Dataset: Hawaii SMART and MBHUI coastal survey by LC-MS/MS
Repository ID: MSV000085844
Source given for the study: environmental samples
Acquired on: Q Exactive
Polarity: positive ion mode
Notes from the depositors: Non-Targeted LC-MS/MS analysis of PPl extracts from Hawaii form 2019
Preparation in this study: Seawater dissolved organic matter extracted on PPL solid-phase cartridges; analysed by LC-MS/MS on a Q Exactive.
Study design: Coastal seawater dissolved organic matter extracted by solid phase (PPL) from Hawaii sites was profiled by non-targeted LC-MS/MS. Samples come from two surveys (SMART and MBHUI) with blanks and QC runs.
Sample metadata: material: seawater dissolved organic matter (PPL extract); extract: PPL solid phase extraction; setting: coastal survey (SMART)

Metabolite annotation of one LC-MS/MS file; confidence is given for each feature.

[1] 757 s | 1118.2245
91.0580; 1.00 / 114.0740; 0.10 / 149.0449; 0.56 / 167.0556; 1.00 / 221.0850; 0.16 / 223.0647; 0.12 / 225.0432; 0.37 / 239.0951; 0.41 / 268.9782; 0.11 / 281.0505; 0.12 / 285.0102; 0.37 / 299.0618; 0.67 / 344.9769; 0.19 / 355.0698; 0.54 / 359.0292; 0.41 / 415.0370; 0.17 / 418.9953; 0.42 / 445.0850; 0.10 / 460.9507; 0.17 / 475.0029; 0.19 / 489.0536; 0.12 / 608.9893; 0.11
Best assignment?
Unassigned.

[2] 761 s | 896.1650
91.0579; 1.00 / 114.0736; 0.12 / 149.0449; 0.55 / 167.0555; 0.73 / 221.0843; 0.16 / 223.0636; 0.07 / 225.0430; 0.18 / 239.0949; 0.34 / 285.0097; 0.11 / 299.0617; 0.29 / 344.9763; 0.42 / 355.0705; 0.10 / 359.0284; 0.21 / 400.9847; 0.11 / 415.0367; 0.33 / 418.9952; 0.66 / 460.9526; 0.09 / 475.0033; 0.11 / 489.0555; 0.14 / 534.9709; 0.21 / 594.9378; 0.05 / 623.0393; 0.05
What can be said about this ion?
Unknown.

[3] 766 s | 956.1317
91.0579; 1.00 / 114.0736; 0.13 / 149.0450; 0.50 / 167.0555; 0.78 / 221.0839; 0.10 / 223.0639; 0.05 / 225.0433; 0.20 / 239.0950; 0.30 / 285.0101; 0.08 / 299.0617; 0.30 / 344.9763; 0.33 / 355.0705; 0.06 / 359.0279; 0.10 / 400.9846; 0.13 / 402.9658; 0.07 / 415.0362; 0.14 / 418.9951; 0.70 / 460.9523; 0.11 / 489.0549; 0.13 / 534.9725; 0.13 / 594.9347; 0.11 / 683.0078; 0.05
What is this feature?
No annotation.

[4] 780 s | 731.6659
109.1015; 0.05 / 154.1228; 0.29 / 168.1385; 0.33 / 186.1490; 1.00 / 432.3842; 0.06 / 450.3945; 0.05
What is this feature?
The ion is best explained as C46H87N2O4+.
Peak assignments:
  109.1015 C8H13+
  154.1228 C9H16NO+
  168.1385 C10H18NO+
  186.1490 C10H20NO2+
  432.3842 C28H50NO2+
  450.3945 C28H52NO3+

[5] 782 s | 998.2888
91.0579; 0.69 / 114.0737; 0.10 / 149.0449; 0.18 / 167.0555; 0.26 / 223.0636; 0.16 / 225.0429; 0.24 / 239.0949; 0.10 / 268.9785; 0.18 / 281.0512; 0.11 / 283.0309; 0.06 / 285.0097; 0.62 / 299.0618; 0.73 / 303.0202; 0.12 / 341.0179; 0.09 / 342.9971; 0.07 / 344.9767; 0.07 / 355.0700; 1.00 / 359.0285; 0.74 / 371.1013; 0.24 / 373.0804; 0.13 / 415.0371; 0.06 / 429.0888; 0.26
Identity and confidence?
No confident match or formula.

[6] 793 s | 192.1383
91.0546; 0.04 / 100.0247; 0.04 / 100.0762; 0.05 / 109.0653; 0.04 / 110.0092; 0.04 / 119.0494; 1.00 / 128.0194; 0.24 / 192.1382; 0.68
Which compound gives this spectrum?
Composition C12H18NO+; not identified further.
Peak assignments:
  100.0762 C5H10NO+ loss of C7H8
  109.0653 C7H9O+ loss of C5H9N
  119.0494 C8H7O+ loss of C4H11N
  192.1382 C12H18NO+ precursor

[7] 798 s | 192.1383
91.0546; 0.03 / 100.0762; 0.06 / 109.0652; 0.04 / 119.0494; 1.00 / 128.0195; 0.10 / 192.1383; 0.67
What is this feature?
Composition C12H18NO+; not identified further. Class: Benzene and substituted derivatives.
Peak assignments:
  100.0762 C5H10NO+ loss of C7H8
  109.0652 C7H9O+ loss of C5H9N
  119.0494 C8H7O+ loss of C4H11N
  192.1383 C12H18NO+ precursor
